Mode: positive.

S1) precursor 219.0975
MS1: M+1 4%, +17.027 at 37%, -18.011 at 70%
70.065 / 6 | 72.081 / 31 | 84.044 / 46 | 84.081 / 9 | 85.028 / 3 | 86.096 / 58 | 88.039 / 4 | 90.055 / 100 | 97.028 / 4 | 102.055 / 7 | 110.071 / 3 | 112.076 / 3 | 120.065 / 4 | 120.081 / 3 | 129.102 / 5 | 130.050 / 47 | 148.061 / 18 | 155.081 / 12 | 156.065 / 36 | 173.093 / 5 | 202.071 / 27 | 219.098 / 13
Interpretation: Likely formula C8H14N2O5 ([M+H]+, ion C8H15N2O5+). tR 47 s. Collision energy 30.
Fragment ions: m/z 70.065 C4H8N+; m/z 72.081 C4H10N+; m/z 84.044 C4H6NO+; m/z 84.081 C5H10N+; m/z 86.096 C5H12N+; m/z 88.039 C3H6NO2+; m/z 90.055 C3H8NO2+; m/z 97.028 C5H5O2+; m/z 102.055 C4H8NO2+; m/z 129.102 C6H13N2O+ loss of C2H2O4; m/z 130.050 C5H8NO3+ loss of C3H7NO2; m/z 148.061 C5H10NO4+ loss of C3H5NO; m/z 155.081 C7H11N2O2+ loss of CH2O2 + H2O; m/z 156.065 C7H10NO3+ loss of CH5NO2; m/z 173.093 C7H13N2O3+ loss of CH2O2; m/z 202.071 C8H12NO5+ loss of NH3; m/z 219.098 C8H15N2O5+ (precursor)
Chance of each structure for C8H14N2O5 [M+H]+: CC(NC(=O)CCC(N)C(=O)O)C(=O)O (20%); none of these (80%)

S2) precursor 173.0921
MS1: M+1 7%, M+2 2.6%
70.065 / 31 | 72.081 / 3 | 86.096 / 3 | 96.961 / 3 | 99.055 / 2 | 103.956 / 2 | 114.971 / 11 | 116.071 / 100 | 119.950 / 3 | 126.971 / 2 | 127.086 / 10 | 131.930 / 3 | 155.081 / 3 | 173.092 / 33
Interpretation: Ion formula C7H13N2O3+; adduct and structure open. Class: Carboxylic acids and derivatives. Possibly formed in the source. tR 47 s. Collision energy 30.
Fragment ions: m/z 70.065 C4H8N+; m/z 116.071 C5H10NO2+ loss of C2H3NO; m/z 127.086 C6H11N2O+ loss of CH2O2; m/z 173.092 C7H13N2O3+ (precursor)

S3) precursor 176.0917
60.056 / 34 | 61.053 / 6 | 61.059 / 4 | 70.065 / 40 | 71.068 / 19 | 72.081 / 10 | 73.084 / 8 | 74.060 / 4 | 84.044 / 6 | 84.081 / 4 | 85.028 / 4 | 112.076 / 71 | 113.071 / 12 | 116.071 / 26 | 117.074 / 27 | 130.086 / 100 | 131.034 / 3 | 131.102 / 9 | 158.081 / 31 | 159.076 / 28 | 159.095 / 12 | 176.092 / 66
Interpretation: Likely formula C7H13NO4 ([M+H]+, ion C7H14NO4+). tR 47 s. Collision energy 30.
Fragment ions: m/z 70.065 C4H8N+; m/z 72.081 C4H10N+; m/z 74.060 C3H8NO+; m/z 84.044 C4H6NO+ loss of C3H8O3; m/z 112.076 C6H10NO+ loss of CH2O2 + H2O; m/z 116.071 C5H10NO2+ loss of C2H4O2; m/z 130.086 C6H12NO2+ loss of CH2O2; m/z 158.081 C7H12NO3+ loss of H2O; m/z 176.092 C7H14NO4+ (precursor)
Chance of each structure for C7H13NO4 [M+H]+: 2-(ethylamino)pentanedioic acid, CCNC(CCC(=O)O)C(=O)O (11%); none of these (89%)

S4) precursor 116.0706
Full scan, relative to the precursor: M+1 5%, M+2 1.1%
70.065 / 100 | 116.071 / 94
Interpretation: Ion formula C5H10NO2+; adduct and structure open. Possibly formed in the source. tR 47 s. Collision energy 30.
Fragment ions: m/z 70.065 C4H8N+ loss of CH2O2; m/z 116.071 C5H10NO2+ (precursor)

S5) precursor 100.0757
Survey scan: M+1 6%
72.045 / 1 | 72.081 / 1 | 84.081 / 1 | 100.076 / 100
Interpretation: Ion formula C5H10NO+; adduct and structure open. tR 48 s. Collision energy 30.
Fragment ions: m/z 72.045 C3H6NO+ loss of C2H4; m/z 72.081 C4H10N+ loss of CO; m/z 100.076 C5H10NO+ (precursor)
Chance of each structure for C5H9NO [M+H]+: 1,3,3-trimethylaziridin-2-one, CN1C(=O)C1(C)C (12%); 5-methyl-4-methylidene-1,2-oxazolidine, C=C1CNOC1C (6%); 4-ethyl-2,3-dihydro-1,3-oxazole, CCC1=COCN1 (3%); none of these (79%)

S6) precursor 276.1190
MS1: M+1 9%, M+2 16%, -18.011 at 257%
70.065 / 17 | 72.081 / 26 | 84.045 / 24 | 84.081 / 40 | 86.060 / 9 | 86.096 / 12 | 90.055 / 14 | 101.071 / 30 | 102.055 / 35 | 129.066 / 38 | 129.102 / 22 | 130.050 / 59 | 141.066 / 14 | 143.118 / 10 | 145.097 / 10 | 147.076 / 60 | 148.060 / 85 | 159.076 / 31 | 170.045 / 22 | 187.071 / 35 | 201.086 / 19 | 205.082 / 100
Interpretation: Ion formula C10H18N3O6+; adduct and structure open. tR 48 s. Collision energy 30.
Fragment ions: m/z 70.065 C4H8N+; m/z 72.081 C4H10N+; m/z 84.045 C4H6NO+; m/z 84.081 C5H10N+; m/z 86.060 C4H8NO+; m/z 86.096 C5H12N+; m/z 90.055 C3H8NO2+; m/z 101.071 C4H9N2O+; m/z 102.055 C4H8NO2+; m/z 129.066 C5H9N2O2+; m/z 129.102 C6H13N2O+; m/z 130.050 C5H8NO3+; m/z 141.066 C6H9N2O2+; m/z 143.118 C7H15N2O+; m/z 145.097 C6H13N2O2+; m/z 147.076 C5H11N2O3+; m/z 148.060 C5H10NO4+; m/z 159.076 C6H11N2O3+; m/z 170.045 C7H8NO4+; m/z 187.071 C7H11N2O4+ loss of C3H7NO2; m/z 201.086 C8H13N2O4+ loss of C2H5NO2; m/z 205.082 C7H13N2O5+ loss of C3H5NO

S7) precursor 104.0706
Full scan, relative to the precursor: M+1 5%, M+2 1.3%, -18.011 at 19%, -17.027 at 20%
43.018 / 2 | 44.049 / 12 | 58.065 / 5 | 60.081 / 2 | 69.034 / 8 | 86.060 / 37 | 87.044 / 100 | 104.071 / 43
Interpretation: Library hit: gamma-Aminobutyric acid; C4H9NO2; [M+H]+; NCCCC(=O)O. The spectrum does not separate it from 3-aminoisobutanoic acid (CC(CN)C(=O)O). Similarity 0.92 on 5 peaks. tR 46 s. Collision energy 30.
Fragment ions: m/z 58.065 C3H8N+ loss of CH2O2; m/z 60.081 C3H10N+ loss of CO2; m/z 69.034 C4H5O+ loss of H2O + NH3; m/z 86.060 C4H8NO+ loss of H2O; m/z 87.044 C4H7O2+ loss of NH3; m/z 104.071 C4H10NO2+ (precursor)

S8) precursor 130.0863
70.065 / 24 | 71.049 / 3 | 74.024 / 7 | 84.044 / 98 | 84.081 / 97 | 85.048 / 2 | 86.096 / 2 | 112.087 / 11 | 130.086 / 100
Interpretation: Likely formula C6H11NO2 ([M+H]+, ion C6H12NO2+). tR 47 s. Collision energy 30.
Fragment ions: m/z 70.065 C4H8N+ loss of C2H4O2; m/z 74.024 C2H4NO2+ loss of C4H8; m/z 84.044 C4H6NO+ loss of C2H6O; m/z 84.081 C5H10N+ loss of CH2O2; m/z 130.086 C6H12NO2+ (precursor)
Chance of each structure for C6H11NO2 [M+H]+: Pipecolic acid, O=C(O)C1CCCCN1 (34%); none of these (66%)

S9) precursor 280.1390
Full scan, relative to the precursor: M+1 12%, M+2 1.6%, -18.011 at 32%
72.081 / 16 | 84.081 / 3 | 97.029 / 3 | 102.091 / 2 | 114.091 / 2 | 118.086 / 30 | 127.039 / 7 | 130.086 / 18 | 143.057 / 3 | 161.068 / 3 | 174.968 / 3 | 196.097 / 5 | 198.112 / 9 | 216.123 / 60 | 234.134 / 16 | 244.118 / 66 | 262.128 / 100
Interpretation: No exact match. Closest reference: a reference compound, CC(C)CC(NC(C=O)C(O)C(O)C(O)CO)C(=O)O ([M+H]+ 294.1547), shifted by -14.0157 (-CH2). Likely C11H21NO7, observed as [M+H]+. Reads as one CH2 fewer (demethylated form or lower homolog). Treat the relationship as a lead only. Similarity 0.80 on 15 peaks. tR 48 s. Collision energy 30.
Fragment ions: m/z 72.081 C4H10N+; m/z 97.029 C5H5O2+; m/z 114.091 C6H12NO+; m/z 118.086 C5H12NO2+; m/z 127.039 C6H7O3+; m/z 196.097 C10H14NO3+ loss of CH8O4; m/z 198.112 C10H16NO3+ loss of CH6O4; m/z 216.123 C10H18NO4+ loss of CH2O2 + H2O; m/z 234.134 C10H20NO5+ loss of CH2O2; m/z 244.118 C11H18NO5+ loss of 2 H2O; m/z 262.128 C11H20NO6+ loss of H2O

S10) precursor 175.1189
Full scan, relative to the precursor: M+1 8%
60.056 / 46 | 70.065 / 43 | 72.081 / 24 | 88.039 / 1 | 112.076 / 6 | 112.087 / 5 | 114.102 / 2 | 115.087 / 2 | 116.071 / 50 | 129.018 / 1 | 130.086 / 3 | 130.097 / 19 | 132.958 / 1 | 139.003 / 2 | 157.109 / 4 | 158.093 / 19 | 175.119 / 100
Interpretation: Neutral formula C6H14N4O2 ([M+H]+); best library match Arginine, SMILES N=C(N)NCCCC(N)C(=O)O. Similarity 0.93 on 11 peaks. tR 47 s. Collision energy 30.
Fragment ions: m/z 70.065 C4H8N+; m/z 72.081 C4H10N+; m/z 112.087 C5H10N3+ loss of CH5NO2; m/z 114.102 C5H12N3+ loss of CH3NO2; m/z 115.087 C5H11N2O+ loss of CH4N2O; m/z 116.071 C5H10NO2+ (piece *CCCC(N)C(=O)O); m/z 130.097 C5H12N3O+ loss of CH3NO; m/z 157.109 C6H13N4O+ loss of H2O; m/z 158.093 C6H12N3O2+ loss of NH3; m/z 175.119 C6H15N4O2+ (precursor)

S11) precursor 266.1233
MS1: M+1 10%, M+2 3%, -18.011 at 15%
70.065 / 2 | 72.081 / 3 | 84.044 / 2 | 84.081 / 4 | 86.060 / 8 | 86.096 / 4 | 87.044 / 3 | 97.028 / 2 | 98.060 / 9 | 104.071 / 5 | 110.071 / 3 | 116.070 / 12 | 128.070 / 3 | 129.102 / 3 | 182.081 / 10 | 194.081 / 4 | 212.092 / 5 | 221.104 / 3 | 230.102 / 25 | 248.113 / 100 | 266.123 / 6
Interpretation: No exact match. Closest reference: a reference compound, O=CC(NCC(O)CO)C(O)C(O)C(O)CO ([M+H]+ 254.1234), shifted by +12.0000 (+C). Likely C10H19NO7, observed as [M+H]+. Treat the relationship as a lead only. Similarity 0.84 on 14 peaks. tR 48 s. Collision energy 30.
Fragment ions: m/z 84.044 C4H6NO+; m/z 86.060 C4H8NO+; m/z 97.028 C5H5O2+; m/z 98.060 C5H8NO+; m/z 104.071 C4H10NO2+; m/z 116.070 C5H10NO2+; m/z 128.070 C6H10NO2+; m/z 182.081 C9H12NO3+ loss of CH8O4; m/z 194.081 C10H12NO3+ loss of H8O4; m/z 212.092 C10H14NO4+ loss of 3 H2O; m/z 230.102 C10H16NO5+ loss of 2 H2O; m/z 248.113 C10H18NO6+ loss of H2O; m/z 266.123 C10H20NO7+ (precursor)

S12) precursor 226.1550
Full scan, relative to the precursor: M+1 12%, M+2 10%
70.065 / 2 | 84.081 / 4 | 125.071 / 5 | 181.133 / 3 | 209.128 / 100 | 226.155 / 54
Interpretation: Likely formula C11H19N3O2 ([M+H]+, ion C11H20N3O2+). tR 48 s. Collision energy 30.
Fragment ions: m/z 125.071 C6H9N2O+; m/z 209.128 C11H17N2O2+ loss of NH3; m/z 226.155 C11H20N3O2+ (precursor)
Chance of each structure for C11H19N3O2 [M+H]+: NCCCCC1NC(=O)C2CCCN2C1=O (40%); none of these (60%)

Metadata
Species: Lacticaseibacillus casei
Instrument: Thermo Orbitrap Exploris 120
Run details: dose: 1.5 mM; time: 2 hours; genotype: wild type; medium: MRS; treatment: hydrogen peroxide oxidative stress; material: bacterial cells; method: positive ion mode, reversed phase
Data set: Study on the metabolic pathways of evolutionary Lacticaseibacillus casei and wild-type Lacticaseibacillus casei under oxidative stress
